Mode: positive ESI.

MsmsSpectrum(title="S1", parent_mz=724.3396, charge_state="1+", x=np.array([87.044, 93.070, 95.049, 107.086, 155.071, 173.081, 191.091, 241.107, 259.118, 277.128, 345.155, 363.167, 431.192]), I=np.array([22, 3, 3, 3, 100, 14, 5, 14, 21, 5, 17, 3, 5]), annotation=["C4H7O2+", "", "", "", "C8H11O3+", "C8H13O4+", "C8H15O5+", "C12H17O5+", "C12H19O6+", "C12H21O7+", "C16H25O8+", "", "C20H31O10+"])
-> Ion C32H54NO17+, likely [M+NH4]+ of C32H50O17; structure open. Class: Carboxylic acids and derivatives. Eluted at 9.4 min.
Structure candidates for C32H50O17 [M+NH4]+, most likely first: CC(O)CC(=O)OC(C)CC(=O)OC(C)CC(=O)OC(C)CC(=O)OC(C)CC(=O)OC(C)CC(=O)OC(C)CC(=O)OC(C)CC(=O)O (in silico): 0.24; not listed: 0.76

MsmsSpectrum(title="S2", parent_mz=251.1644, charge_state="1+", x=np.array([98.984, 107.086, 131.086, 135.081, 159.117, 163.112, 173.133, 177.128, 191.107, 191.143, 201.127, 219.138, 233.154, 251.165]), I=np.array([90, 29, 21, 56, 34, 25, 50, 36, 25, 89, 24, 100, 23, 96]), annotation=["", "C8H11+ (loss of C7H12O3)", "C10H11+ (loss of C5H12O3)", "C9H11O+ (loss of C6H12O2)", "C12H15+ (loss of C3H8O3)", "C11H15O+ (loss of C4H8O2)", "C13H17+ (loss of C2H6O3)", "C12H17O+ (loss of C3H6O2)", "C12H15O2+ (loss of C3H8O)", "C13H19O+ (loss of C2H4O2)", "C14H17O+ (loss of CH6O2)", "C14H19O2+ (loss of CH4O)", "C15H21O2+ (loss of H2O)", "C15H23O3+ (precursor)"])
-> Ion C15H23O3+, likely [M+H]+ of C15H22O3; structure open. Eluted at 9.5 min.

MsmsSpectrum(title="S3", parent_mz=346.3109, charge_state="1+", x=np.array([98.984, 100.112, 114.128, 121.065, 135.080, 163.112, 177.127, 219.138, 233.190, 234.185, 247.206, 297.172, 329.172, 346.311]), I=np.array([2, 2, 29, 2, 4, 2, 4, 1, 38, 2, 2, 2, 2, 100]), annotation=["", "C6H14N+", "C7H16N+", "C8H9O+", "C9H11O+", "C11H15O+ (loss of C12H25N)", "C12H17O+ (loss of C11H23N)", "", "C16H25O+ (loss of C7H15N)", "C15H24NO+ (loss of C8H16)", "C17H27O+ (loss of C6H13N)", "", "", "C23H40NO+ (precursor)"])
-> Ion C23H40NO+, likely [M+H]+ of C23H39NO; structure open. Eluted at 9.5 min.

MsmsSpectrum(title="S4", parent_mz=392.2284, charge_state="1+", x=np.array([83.049, 97.065, 109.101, 111.044, 115.075, 129.055, 143.070, 161.081, 183.102, 215.128, 297.186, 357.207, 361.188, 375.181]), I=np.array([9, 7, 5, 51, 29, 28, 48, 50, 11, 100, 5, 5, 5, 7]), annotation=["C5H7O+", "C6H9O+", "C8H13+", "C6H7O2+", "C6H11O2+", "C6H9O3+", "C7H11O3+", "C7H13O4+", "C10H15O3+", "C11H19O4+ (loss of C7H15NO4)", "", "", "", ""])
-> Ion C18H34NO8+, likely [M+NH4]+ of C18H30O8; structure open. Eluted at 9.5 min.

MsmsSpectrum(title="S5", parent_mz=319.2271, charge_state="1+", x=np.array([107.086, 113.060, 151.112, 157.101, 171.117, 199.112, 213.128, 241.123, 245.118, 259.134, 287.129, 287.165, 301.217, 319.227]), I=np.array([44, 51, 100, 46, 43, 45, 47, 63, 53, 44, 81, 45, 57, 84]), annotation=["C8H11+", "C6H9O2+", "C10H15O+ (loss of C10H16O2)", "C12H13+ (loss of C8H18O3)", "C13H15+ (loss of C7H16O3)", "", "", "", "", "", "", "", "C20H29O2+ (loss of H2O)", "C20H31O3+ (precursor)"])
-> Composition C20H31O3+; not identified further. Eluted at 9.6 min.

MsmsSpectrum(title="S6", parent_mz=363.2169, charge_state="1+", x=np.array([95.086, 105.070, 107.086, 119.086, 133.101, 145.101, 157.101, 159.117, 243.138, 285.185, 303.196, 313.180, 345.207, 363.218]), I=np.array([100, 54, 56, 54, 56, 55, 59, 56, 56, 62, 64, 48, 47, 52]), annotation=["C7H11+", "C8H9+", "C8H11+", "C9H11+", "C10H13+", "C11H13+", "C12H13+", "C12H15+", "C16H19O2+ (loss of C5H12O3)", "C19H25O2+ (loss of C2H6O3)", "C19H27O3+ (loss of C2H4O2)", "C20H25O3+ (loss of CH6O2)", "C21H29O4+ (loss of H2O)", "C21H31O5+ (precursor)"])
-> Ion C21H31O5+, likely [M+H]+ of C21H30O5; structure open. Eluted at 9.6 min.

MsmsSpectrum(title="S7", parent_mz=414.2491, charge_state="1+", x=np.array([107.086, 177.091, 209.133, 227.143, 237.129, 245.154, 255.139, 259.169, 273.149, 287.164, 305.175, 319.191, 347.185, 365.196]), I=np.array([12, 14, 12, 29, 12, 19, 28, 13, 50, 27, 100, 15, 17, 15]), annotation=["C8H11+", "C11H13O2+", "C16H17+", "C16H19O+ (loss of C5H17NO6)", "", "", "", "", "", "C18H23O3+ (loss of C3H13NO4)", "C18H25O4+ (loss of C3H11NO3)", "C19H27O4+ (loss of C2H9NO3)", "C20H27O5+ (loss of CH9NO2)", "C20H29O6+ (loss of CH7NO)"])
-> Ion C21H36NO7+, likely [M+NH4]+ of C21H32O7; structure open. Eluted at 9.6 min.

MsmsSpectrum(title="S8", parent_mz=316.2849, charge_state="1+", x=np.array([81.070, 83.086, 95.086, 97.101, 106.086, 109.101, 111.117, 123.117, 133.101, 147.117, 155.143, 245.227, 263.237, 299.258]), I=np.array([100, 74, 96, 75, 37, 63, 34, 41, 35, 31, 31, 63, 54, 35]), annotation=["C6H9+", "C6H11+", "C7H11+", "C7H13+", "", "C8H13+", "C8H15+", "C9H15+ (loss of C9H23NO3)", "C10H13+ (loss of C8H25NO3)", "C11H15+ (loss of C7H23NO3)", "C10H19O+ (loss of C8H19NO2)", "C18H29+ (loss of H9NO3)", "C18H31O+ (loss of 2 H2O + NH3)", "C18H35O3+ (loss of NH3)"])
-> Composition C18H38NO3+; not identified further. Eluted at 9.6 min.

MsmsSpectrum(title="S9", parent_mz=418.2443, charge_state="1+", x=np.array([101.060, 111.044, 129.055, 147.065, 183.102, 201.112, 227.107, 245.117, 259.133, 287.128, 305.138, 329.160, 337.165, 401.219]), I=np.array([23, 42, 56, 35, 29, 100, 13, 11, 9, 18, 16, 11, 16, 30]), annotation=["C5H9O2+", "C6H7O2+", "C6H9O3+", "C6H11O4+", "C10H15O3+", "C10H17O4+", "C15H15O2+ (loss of C5H21NO6)", "", "", "C17H19O4+ (loss of C3H17NO4)", "C17H21O5+ (loss of C3H15NO3)", "C16H25O7+ (loss of C4H11NO)", "C18H25O6+ (loss of C2H11NO2)", ""])
-> Composition C20H36NO8+; not identified further. Eluted at 9.6 min.

MsmsSpectrum(title="S10", parent_mz=373.2377, charge_state="1+", x=np.array([81.070, 95.086, 99.081, 107.086, 119.086, 131.086, 145.101, 157.101, 159.117, 169.101, 183.117, 197.133, 253.196, 281.190]), I=np.array([56, 67, 74, 59, 65, 69, 67, 71, 60, 69, 75, 100, 62, 96]), annotation=["C6H9+", "C7H11+", "C6H11O+", "C8H11+", "C9H11+", "C10H11+", "C11H13+", "C12H13+", "C12H15+", "C13H13+", "C14H15+ (loss of C9H18O4)", "C15H17+ (loss of C8H16O4)", "C19H25+ (loss of C4H8O4)", "C20H25O+ (loss of C3H8O3)"])
-> Composition C23H33O4+; not identified further. Eluted at 9.7 min.

MsmsSpectrum(title="S11", parent_mz=219.1382, charge_state="1+", x=np.array([105.070, 119.086, 131.086, 133.101, 145.101, 147.117, 158.109, 159.081, 159.117, 173.133, 177.091, 191.143, 201.128, 219.138]), I=np.array([6, 10, 26, 6, 35, 5, 5, 6, 8, 100, 4, 18, 5, 77]), annotation=["C8H9+ (loss of C6H10O2)", "C9H11+ (loss of C5H8O2)", "C10H11+ (loss of C4H8O2)", "C10H13+ (loss of C4H6O2)", "C11H13+ (loss of C3H6O2)", "C11H15+ (loss of C3H4O2)", "", "C11H11O+ (loss of C3H8O)", "C12H15+ (loss of C2H4O2)", "C13H17+ (loss of CH2O2)", "C11H13O2+ (loss of C3H6)", "C13H19O+ (loss of CO)", "C14H17O+ (loss of H2O)", "C14H19O2+ (precursor)"])
-> Composition C14H19O2+; not identified further. Eluted at 9.7 min.

MsmsSpectrum(title="S12", parent_mz=309.2426, charge_state="1+", x=np.array([81.070, 93.070, 95.049, 95.086, 107.086, 109.101, 119.086, 121.101, 133.101, 149.096, 151.112, 177.091, 277.216, 309.241]), I=np.array([16, 17, 13, 17, 17, 13, 13, 17, 12, 27, 13, 22, 40, 100]), annotation=["C6H9+", "C7H9+", "C6H7O+", "C7H11+", "C8H11+", "C8H13+", "C9H11+ (loss of C10H22O3)", "C9H13+ (loss of C10H20O3)", "C10H13+ (loss of C9H20O3)", "C10H13O+ (loss of C9H20O2)", "C10H15O+ (loss of C9H18O2)", "", "C18H29O2+ (loss of CH4O)", "C19H33O3+ (precursor)"])
-> Composition C19H33O3+; not identified further. Eluted at 9.7 min.

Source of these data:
Source given for the study: environmental samples
MS platform: Q Exactive
Study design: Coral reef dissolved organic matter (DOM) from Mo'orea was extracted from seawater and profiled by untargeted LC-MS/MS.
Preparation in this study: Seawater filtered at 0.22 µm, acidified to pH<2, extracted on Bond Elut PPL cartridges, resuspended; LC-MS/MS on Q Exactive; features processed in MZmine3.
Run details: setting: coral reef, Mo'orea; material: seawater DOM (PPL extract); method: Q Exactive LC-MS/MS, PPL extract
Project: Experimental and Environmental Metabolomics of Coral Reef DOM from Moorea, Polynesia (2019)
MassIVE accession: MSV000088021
